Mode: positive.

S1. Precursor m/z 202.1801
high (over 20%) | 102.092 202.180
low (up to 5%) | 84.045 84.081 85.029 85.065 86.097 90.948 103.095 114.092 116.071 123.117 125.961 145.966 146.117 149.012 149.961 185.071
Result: Ion C11H24NO2+, likely [M+H]+ of C11H23NO2; structure open. (p = 0.76). Retention time: 0.4 min.
Fragment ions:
- 84.045 C4H6NO+
- 84.081 C5H10N+
- 85.029 C4H5O2+
- 85.065 C5H9O+
- 86.097 C5H12N+
- 102.092 C5H12NO+
- 114.092 C6H12NO+ (C5H12O lost)
- 116.071 C5H10NO2+ (C6H14 lost)
- 123.117 C9H15+ (C2H9NO2 lost)
- 202.180 precursor
Candidates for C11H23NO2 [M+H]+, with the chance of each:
- 4-Hydroxy-1-(2-hydroxyethyl)-2,2,6,6-tetramethylpiperidine, CC1(C)CC(O)CC(C)(C)N1CCO (0.17)
- not listed (0.83)

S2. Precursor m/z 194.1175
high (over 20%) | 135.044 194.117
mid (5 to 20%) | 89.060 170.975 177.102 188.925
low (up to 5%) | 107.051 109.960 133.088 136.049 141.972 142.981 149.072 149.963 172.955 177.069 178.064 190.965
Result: The ion is C11H16NO2+. (p = 0.98). Retention time: 1.4 min.
Fragment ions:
- 135.044 C8H7O2+ (C3H9N lost)
- 194.117 precursor

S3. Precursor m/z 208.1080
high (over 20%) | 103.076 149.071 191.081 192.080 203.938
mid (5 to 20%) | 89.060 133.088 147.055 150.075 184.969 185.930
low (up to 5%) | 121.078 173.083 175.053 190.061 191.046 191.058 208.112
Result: The ion is C10H14N3O2+. (p = 0.96). Retention time: 1.3 min.
Fragment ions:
- 103.076 C5H11O2+
- 147.055 C8H7N2O+ (C2H7NO lost)
- 149.071 C8H9N2O+ (C2H5NO lost)
- 191.081 C10H11N2O2+ (NH3 lost)

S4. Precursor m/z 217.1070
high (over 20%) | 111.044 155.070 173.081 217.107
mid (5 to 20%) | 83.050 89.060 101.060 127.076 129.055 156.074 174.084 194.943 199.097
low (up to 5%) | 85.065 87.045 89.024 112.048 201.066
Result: The ion is C10H17O5+. (p = 0.99). Retention time: 2.1 min.
Fragment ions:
- 83.050 C5H7O+
- 89.060 C4H9O2+
- 101.060 C5H9O2+
- 111.044 C6H7O2+
- 127.076 C7H11O2+ (C3H6O3 lost)
- 129.055 C6H9O3+ (C4H8O2 lost)
- 199.097 C10H15O4+ (H2O lost)
- 217.107 precursor

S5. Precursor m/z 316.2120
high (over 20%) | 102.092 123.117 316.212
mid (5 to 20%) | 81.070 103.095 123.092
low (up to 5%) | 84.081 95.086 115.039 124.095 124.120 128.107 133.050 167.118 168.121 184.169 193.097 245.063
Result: Ion C16H30NO5+, likely [M+H]+ of C16H29NO5; structure open. Likely class: Fatty Acyls. (p = 0.92). Retention time: 1.7 min.
Fragment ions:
- 81.070 C6H9+
- 84.081 C5H10N+
- 102.092 C5H12NO+
- 115.039 C5H7O3+
- 123.117 C9H15+
- 128.107 C7H14NO+
- 316.212 precursor
Candidates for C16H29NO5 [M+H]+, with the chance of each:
- COC(=O)CCC(=O)OCCN1C(C)(C)CC(O)CC1(C)C (0.11)
- CC1(C)CC(OC(=O)CCCC(=O)O)CC(C)(C)N1CCO (in silico) (0.03)
- COC(=O)CCC(=O)OC1CC(C)(C)N(CCO)C(C)(C)C1 (in silico) (0.03)
- not listed (0.83)

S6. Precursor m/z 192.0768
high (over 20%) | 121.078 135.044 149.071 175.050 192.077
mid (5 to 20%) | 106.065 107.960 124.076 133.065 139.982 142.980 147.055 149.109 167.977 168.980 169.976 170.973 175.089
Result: Ion C9H10N3O2+, likely [M+H]+ of C9H9N3O2; structure open. (p = 0.95). Retention time: 2.1 min.
Fragment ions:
- 106.065 C7H8N+ (C2H2N2O2 lost)
- 124.076 C7H10NO+ (C2N2O lost)
- 135.044 C8H7O2+ (CH3N3 lost)
- 147.055 C8H7N2O+ (CH3NO lost)
- 149.071 C8H9N2O+ (HNCO lost)
- 175.050 C9H7N2O2+ (NH3 lost)
- 192.077 precursor

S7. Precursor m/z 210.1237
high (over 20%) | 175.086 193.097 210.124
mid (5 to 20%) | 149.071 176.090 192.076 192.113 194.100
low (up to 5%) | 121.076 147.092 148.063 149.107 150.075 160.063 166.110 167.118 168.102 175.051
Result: Ion C10H16N3O2+, likely [M+H]+ of C10H15N3O2; structure open. Likely class: Benzene and substituted derivatives. (p = 0.99). Retention time: 0.5 min.
Fragment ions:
- 149.071 C8H9N2O+ (C2H7NO lost)
- 175.086 C10H11N2O+ (H2O + NH3 lost)
- 192.113 C10H14N3O+ (H2O lost)
- 193.097 C10H13N2O2+ (NH3 lost)
- 210.124 precursor

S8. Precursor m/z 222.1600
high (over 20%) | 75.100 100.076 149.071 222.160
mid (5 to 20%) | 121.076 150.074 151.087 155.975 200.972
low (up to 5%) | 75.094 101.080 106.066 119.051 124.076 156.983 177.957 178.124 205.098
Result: Ion C12H20N3O+, likely [M+H]+ of C12H19N3O; structure open. Likely class: Benzene and substituted derivatives. (p = 0.99). Retention time: 2.0 min.
Fragment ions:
- 100.076 C5H10NO+
- 121.076 C7H9N2+
- 124.076 C7H10NO+ (C5H10N2 lost)
- 149.071 C8H9N2O+ (C4H11N lost)
- 151.087 C8H11N2O+ (C4H9N lost)
- 222.160 precursor
Candidates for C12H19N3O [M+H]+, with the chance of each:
- 3-(3-amino-4-methylphenyl)-1,1-diethylurea, CCN(CC)C(=O)Nc1ccc(C)c(N)c1 (0.12)
- 3-(3-amino-2-methylphenyl)-1,1-diethylurea, CCN(CC)C(=O)Nc1cccc(N)c1C (0.11)
- 3-(5-amino-2-methylphenyl)-1,1-diethylurea, CCN(CC)C(=O)Nc1cc(N)ccc1C (0.08)
- not listed (0.69)

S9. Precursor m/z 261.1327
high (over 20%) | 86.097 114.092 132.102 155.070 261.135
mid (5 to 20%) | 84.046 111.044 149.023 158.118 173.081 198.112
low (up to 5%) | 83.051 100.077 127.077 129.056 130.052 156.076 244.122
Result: No annotation. Retention time: 1.0 min.

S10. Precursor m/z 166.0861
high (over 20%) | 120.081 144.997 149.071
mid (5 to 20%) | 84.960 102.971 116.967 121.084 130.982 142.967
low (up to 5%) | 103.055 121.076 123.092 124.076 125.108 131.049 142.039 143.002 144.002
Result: Best structure, with high confidence: Phenylalanine, NC(Cc1ccccc1)C(=O)O (C9H11NO2, [M+H]+). Likely class: Carboxylic acids and derivatives. (p = 0.90). Retention time: 0.6 min.
Fragment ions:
- 103.055 C8H7+ (CH5NO2 lost)
- 120.081 C8H10N+ phenylalanine immonium
- 124.076 C7H10NO+ (C2H2O lost)
Candidates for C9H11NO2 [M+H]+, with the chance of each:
- Phenylalanine, NC(Cc1ccccc1)C(=O)O (0.90)
- not listed (0.10)

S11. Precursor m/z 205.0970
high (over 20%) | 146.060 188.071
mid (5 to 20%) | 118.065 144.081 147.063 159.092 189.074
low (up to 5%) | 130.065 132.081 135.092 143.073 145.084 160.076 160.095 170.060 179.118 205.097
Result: Tryptophan, C11H12N2O2, [M+H]+, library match (level 2). SMILES NC(Cc1c[nH]c2ccccc12)C(=O)O The isomer O=C(O)CNCc1c[nH]c2ccccc12 fits about as well. (Indoles and derivatives). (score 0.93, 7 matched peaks). Retention time: 1.0 min.
Fragment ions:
- 118.065 C8H8N+ (C3H5NO2 lost)
- 130.065 C9H8N+ (C2H5NO2 lost)
- 132.081 C9H10N+ (C2H3NO2 lost)
- 144.081 C10H10N+ (CH3NO2 lost)
- 146.060 C9H8NO+ (C2H5NO lost)
- 159.092 C10H11N2+ (CH2O2 lost)
- 160.076 C10H10NO+ (CH3NO lost)
- 170.060 C11H8NO+ (H2O + NH3 lost)
- 188.071 C11H10NO2+ (NH3 lost)
- 205.097 precursor

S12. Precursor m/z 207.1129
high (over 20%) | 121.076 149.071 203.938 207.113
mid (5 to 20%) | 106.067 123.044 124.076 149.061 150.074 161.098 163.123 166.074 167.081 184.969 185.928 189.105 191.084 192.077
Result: Ion C11H15N2O2+, likely [M+H]+ of C11H14N2O2; structure open. Likely class: Benzene and substituted derivatives. (p = 0.99). Retention time: 2.2 min.
Fragment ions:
- 121.076 C7H9N2+ (C4H6O2 lost)
- 123.044 C7H7O2+ (C4H8N2 lost)
- 124.076 C7H10NO+ (C4H5NO lost)
- 149.061 C9H9O2+ (C2H6N2 lost)
- 149.071 C8H9N2O+ (C3H6O lost)
- 163.123 C10H15N2+ (CO2 lost)
- 166.074 C8H10N2O2+•
- 167.081 C8H11N2O2+ (C3H4 lost)
- 207.113 precursor

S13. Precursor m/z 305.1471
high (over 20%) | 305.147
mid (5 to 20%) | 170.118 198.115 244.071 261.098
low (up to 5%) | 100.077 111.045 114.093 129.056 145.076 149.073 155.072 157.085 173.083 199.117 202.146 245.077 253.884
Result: Ion C14H22N2NaO4+, likely [M+Na]+ of C14H22N2O4; structure open. Likely class: Benzene and substituted derivatives. This ion alone may not settle the call. (p = 0.92). Retention time: 2.2 min.
Fragment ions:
- 111.045 C6H7O2+
- 129.056 C6H9O3+
- 145.076 C9H9N2+
- 157.085 C6H14NaO3+
- 170.118 C9H16NO2+
- 198.115 C13H14N2+•
- 261.098 C12H16NNaO4+•
- 305.147 precursor

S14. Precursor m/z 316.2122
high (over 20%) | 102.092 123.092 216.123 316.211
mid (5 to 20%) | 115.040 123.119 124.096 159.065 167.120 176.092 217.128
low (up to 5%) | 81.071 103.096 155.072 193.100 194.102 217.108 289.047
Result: Ion C16H30NO5+, likely [M+H]+ of C16H29NO5; structure open. (p = 0.97). Retention time: 0.9 min.
Fragment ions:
- 81.071 C6H9+
- 102.092 C5H12NO+
- 159.065 C7H11O4+
- 176.092 C7H14NO4+
- 194.102 C7H16NO5+
- 216.123 C10H18NO4+
- 217.108 C10H17O5+ (C6H13N lost)
- 316.211 precursor
Candidates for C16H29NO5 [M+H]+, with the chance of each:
- COC(=O)CCC(=O)OCCN1C(C)(C)CC(O)CC1(C)C (0.37)
- C=C(CC(=O)OC)OOCCN1C(C)(C)CC(O)CC1(C)C (0.04)
- CC1(C)CC(O)CC(C)(C)N1CCOC(=O)CCCC(=O)O (in silico) (0.03)
- not listed (0.56)

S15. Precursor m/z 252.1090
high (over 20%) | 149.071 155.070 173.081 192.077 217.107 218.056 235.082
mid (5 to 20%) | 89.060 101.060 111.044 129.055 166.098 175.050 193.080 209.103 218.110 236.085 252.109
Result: Ion C10H14N5O3+, likely [M+H]+ of C10H13N5O3; structure open. Likely class: Benzene and substituted derivatives. (p = 0.97). Retention time: 1.9 min.
Fragment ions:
- 89.060 C4H9O2+
- 101.060 C5H9O2+
- 111.044 C6H7O2+
- 129.055 C6H9O3+
- 149.071 C8H9N2O+
- 166.098 C8H12N3O+ (C2H2N2O2 lost)
- 175.050 C9H7N2O2+ (CH7N3O lost)
- 192.077 C9H10N3O2+ (CH4N2O lost)
- 209.103 C9H13N4O2+ (HNCO lost)
- 235.082 C10H11N4O3+ (NH3 lost)
- 252.109 precursor

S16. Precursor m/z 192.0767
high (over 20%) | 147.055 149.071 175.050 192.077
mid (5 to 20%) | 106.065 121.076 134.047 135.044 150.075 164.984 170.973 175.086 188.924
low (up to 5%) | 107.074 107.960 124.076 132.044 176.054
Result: The ion is C9H10N3O2+. (p = 1.00). Retention time: 0.7 min.
Fragment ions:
- 106.065 C7H8N+ (C2H2N2O2 lost)
- 121.076 C7H9N2+ (C2HNO2 lost)
- 132.044 C8H6NO+ (CH4N2O lost)
- 134.047 C7H6N2O+•
- 135.044 C8H7O2+ (CH3N3 lost)
- 147.055 C8H7N2O+ (CH3NO lost)
- 149.071 C8H9N2O+ (HNCO lost)
- 175.050 C9H7N2O2+ (NH3 lost)
- 192.077 precursor

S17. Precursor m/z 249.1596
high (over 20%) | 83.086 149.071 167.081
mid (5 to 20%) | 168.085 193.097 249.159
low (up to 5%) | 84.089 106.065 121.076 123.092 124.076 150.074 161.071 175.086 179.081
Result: Ion C14H21N2O2+, likely [M+H]+ of C14H20N2O2; structure open. (p = 0.93). Retention time: 2.0 min.
Fragment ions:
- 83.086 C6H11+
- 149.071 C8H9N2O+
- 167.081 C8H11N2O2+ (C6H10 lost)
- 193.097 C10H13N2O2+ (C4H8 lost)
- 249.159 precursor

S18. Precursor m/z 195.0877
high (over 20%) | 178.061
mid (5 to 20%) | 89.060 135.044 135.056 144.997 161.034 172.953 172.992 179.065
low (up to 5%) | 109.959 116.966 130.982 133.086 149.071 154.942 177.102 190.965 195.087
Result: The ion is C8H11N4O2+. (p = 1.00). Retention time: 0.7 min.
Fragment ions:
- 135.056 C7H7N2O+ (CH4N2O lost)
- 178.061 C8H8N3O2+ (NH3 lost)
- 195.087 precursor
Candidates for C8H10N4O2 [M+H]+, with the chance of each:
- [3-(carbamoylamino)phenyl]urea, NC(=O)Nc1cccc(NC(N)=O)c1 (0.38)
- 3-(2-carbamoylhydrazinyl)benzamide, NC(=O)NNc1cccc(C(N)=O)c1 (0.04)
- not listed (0.58)

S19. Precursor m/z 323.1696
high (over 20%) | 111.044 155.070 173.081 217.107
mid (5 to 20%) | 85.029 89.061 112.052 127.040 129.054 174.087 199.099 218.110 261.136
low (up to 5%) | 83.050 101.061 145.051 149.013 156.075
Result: The ion is C14H27O8+. Likely class: Fatty Acyls. (p = 0.98). Retention time: 0.5 min.
Fragment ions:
- 85.029 C4H5O2+
- 89.061 C4H9O2+
- 111.044 C6H7O2+
- 129.054 C6H9O3+
- 217.107 C10H17O5+

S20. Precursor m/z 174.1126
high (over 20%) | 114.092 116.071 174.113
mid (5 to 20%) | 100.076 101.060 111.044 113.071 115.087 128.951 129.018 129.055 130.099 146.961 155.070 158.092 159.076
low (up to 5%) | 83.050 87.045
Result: The ion is C8H16NO3+. (p = 0.99). Retention time: 0.5 min.
Fragment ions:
- 83.050 C5H7O+ (C3H9NO2 lost)
- 87.045 C4H7O2+ (C4H9NO lost)
- 100.076 C5H10NO+ (C3H6O2 lost)
- 101.060 C5H9O2+ (C3H7NO lost)
- 111.044 C6H7O2+ (C2H9NO lost)
- 114.092 C6H12NO+ (C2H4O2 lost)
- 116.071 C5H10NO2+ (C3H6O lost)
- 129.055 C6H9O3+ (C2H7N lost)
- 174.113 precursor

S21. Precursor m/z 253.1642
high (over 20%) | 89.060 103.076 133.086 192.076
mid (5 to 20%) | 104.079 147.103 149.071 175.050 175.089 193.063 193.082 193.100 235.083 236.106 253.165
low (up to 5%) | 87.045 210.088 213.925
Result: Ion C11H25O6+, likely [M+H]+ of C11H24O6; structure open. Likely class: Organooxygen compounds. (p = 1.00). Retention time: 1.8 min.
Fragment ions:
- 87.045 C4H7O2+
- 89.060 C4H9O2+
- 103.076 C5H11O2+
- 253.165 precursor
Candidates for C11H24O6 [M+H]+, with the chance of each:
- 2,5,8,11,14-Pentaoxahexadecan-16-ol, COCCOCCOCCOCCOCCO (0.19)
- not listed (0.81)

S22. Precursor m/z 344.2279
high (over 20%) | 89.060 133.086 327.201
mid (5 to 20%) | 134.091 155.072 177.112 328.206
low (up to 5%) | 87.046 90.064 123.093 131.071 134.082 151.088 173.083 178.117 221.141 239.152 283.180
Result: Best structure, with high confidence: heptaethylene glycol, OCCOCCOCCOCCOCCOCCOCCO (C14H30O8, [M+NH4]+). Likely class: Organooxygen compounds. (p = 0.96). Retention time: 1.8 min.
Fragment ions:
- 89.060 C4H9O2+ (*CCOCCO)
- 177.112 C8H17O4+ (*CCOCCOCCOCCO)
- 327.201 C14H31O8+ (NH3 lost)
Candidates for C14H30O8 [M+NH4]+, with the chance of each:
- heptaethylene glycol, OCCOCCOCCOCCOCCOCCOCCO (0.96)
- not listed (0.04)

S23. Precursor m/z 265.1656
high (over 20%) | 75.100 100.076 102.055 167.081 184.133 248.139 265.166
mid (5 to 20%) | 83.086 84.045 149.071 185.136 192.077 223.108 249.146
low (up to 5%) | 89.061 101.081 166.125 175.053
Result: Ion C13H21N4O2+, likely [M+H]+ of C13H20N4O2; structure open. Likely class: Benzene and substituted derivatives. (p = 0.74). Retention time: 2.2 min.
Fragment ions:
- 83.086 C6H11+
- 84.045 C4H6NO+
- 100.076 C5H10NO+
- 102.055 C4H8NO2+
- 149.071 C8H9N2O+
- 167.081 C8H11N2O2+ (C5H10N2 lost)
- 184.133 C10H18NO2+ (C3H3N3 lost)
- 192.077 C9H10N3O2+ (C4H11N lost)
- 248.139 C13H18N3O2+ (NH3 lost)
- 265.166 precursor

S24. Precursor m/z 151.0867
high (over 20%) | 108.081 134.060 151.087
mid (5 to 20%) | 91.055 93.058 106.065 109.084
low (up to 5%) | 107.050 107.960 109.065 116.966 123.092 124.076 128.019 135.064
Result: Ion C8H11N2O+, likely [M+H]+ of C8H10N2O; structure open. Likely class: Benzene and substituted derivatives. (p = 0.99). Retention time: 1.8 min.
Fragment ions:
- 91.055 C7H7+ (CH4N2O lost)
- 93.058 C6H7N+•
- 106.065 C7H8N+ (CH3NO lost)
- 108.081 C7H10N+ (HNCO lost)
- 134.060 C8H8NO+ (NH3 lost)
- 151.087 precursor
Candidates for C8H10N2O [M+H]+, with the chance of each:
- (4-methylphenyl)urea, Cc1ccc(NC(N)=O)cc1 (0.16)
- (3-methylphenyl)urea, Cc1cccc(NC(N)=O)c1 (0.05)
- (2-methylphenyl)urea, Cc1ccccc1NC(N)=O (0.05)
- not listed (0.74)

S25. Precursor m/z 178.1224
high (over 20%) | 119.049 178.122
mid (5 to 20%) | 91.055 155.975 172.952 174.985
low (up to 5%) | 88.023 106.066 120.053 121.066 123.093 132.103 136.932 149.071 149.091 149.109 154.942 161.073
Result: The ion is C11H16NO+. (p = 1.00). Retention time: 1.0 min.
Fragment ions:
- 91.055 C7H7+ (C4H9NO lost)
- 119.049 C8H7O+ (C3H9N lost)
- 178.122 precursor

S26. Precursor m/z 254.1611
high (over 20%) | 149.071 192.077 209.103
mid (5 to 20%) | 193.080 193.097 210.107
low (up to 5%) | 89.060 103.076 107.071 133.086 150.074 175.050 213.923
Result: Not annotated. Retention time: 0.7 min.

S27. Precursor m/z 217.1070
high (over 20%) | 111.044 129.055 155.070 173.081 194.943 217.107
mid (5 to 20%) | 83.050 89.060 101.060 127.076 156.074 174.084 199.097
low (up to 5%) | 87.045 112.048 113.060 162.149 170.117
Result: The ion is C10H17O5+. (p = 0.99). Retention time: 1.5 min.
Fragment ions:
- 83.050 C5H7O+
- 89.060 C4H9O2+
- 101.060 C5H9O2+
- 111.044 C6H7O2+
- 127.076 C7H11O2+ (C3H6O3 lost)
- 129.055 C6H9O3+ (C4H8O2 lost)
- 199.097 C10H15O4+ (H2O lost)
- 217.107 precursor

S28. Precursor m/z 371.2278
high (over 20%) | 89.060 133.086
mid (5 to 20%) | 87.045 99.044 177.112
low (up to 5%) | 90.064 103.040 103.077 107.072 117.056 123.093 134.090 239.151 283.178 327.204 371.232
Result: Best structure, with high confidence: Octaethylene glycol, OCCOCCOCCOCCOCCOCCOCCOCCO (C16H34O9, [M+H]+). Likely class: Organooxygen compounds. (p = 0.92). Retention time: 2.1 min.
Fragment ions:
- 87.045 C4H7O2+
- 89.060 C4H9O2+ (*CCOCCO)
- 99.044 C5H7O2+
- 177.112 C8H17O4+ (*CCOCCOCCOCCO)
- 371.232 precursor
Candidates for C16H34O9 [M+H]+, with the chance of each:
- Octaethylene glycol, OCCOCCOCCOCCOCCOCCOCCOCCO (0.92)
- not listed (0.08)

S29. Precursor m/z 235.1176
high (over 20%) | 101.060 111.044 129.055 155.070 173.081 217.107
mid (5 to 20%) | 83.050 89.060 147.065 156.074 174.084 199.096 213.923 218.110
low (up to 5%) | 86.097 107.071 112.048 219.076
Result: Ion C10H19O6+, likely [M+H]+ of C10H18O6; structure open. Likely class: Hydroxy acids and derivatives. (p = 0.99). Retention time: 1.9 min.
Fragment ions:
- 83.050 C5H7O+
- 89.060 C4H9O2+
- 101.060 C5H9O2+
- 107.071 C4H11O3+
- 111.044 C6H7O2+
- 129.055 C6H9O3+
- 147.065 C6H11O4+ (C4H8O2 lost)
- 199.096 C10H15O4+ (2 H2O lost)
- 217.107 C10H17O5+ (H2O lost)
Candidates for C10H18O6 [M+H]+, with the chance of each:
- 6-[2-(2-hydroxyethoxy)ethoxy]-6-oxohexanoic acid, O=C(O)CCCCC(=O)OCCOCCO (0.52)
- bis(2-hydroxyethyl) hexanedioate, O=C(CCCCC(=O)OCCO)OCCO (0.18)
- not listed (0.30)

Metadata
Sample origin: Homo sapiens
Instrument: Q Exactive
Study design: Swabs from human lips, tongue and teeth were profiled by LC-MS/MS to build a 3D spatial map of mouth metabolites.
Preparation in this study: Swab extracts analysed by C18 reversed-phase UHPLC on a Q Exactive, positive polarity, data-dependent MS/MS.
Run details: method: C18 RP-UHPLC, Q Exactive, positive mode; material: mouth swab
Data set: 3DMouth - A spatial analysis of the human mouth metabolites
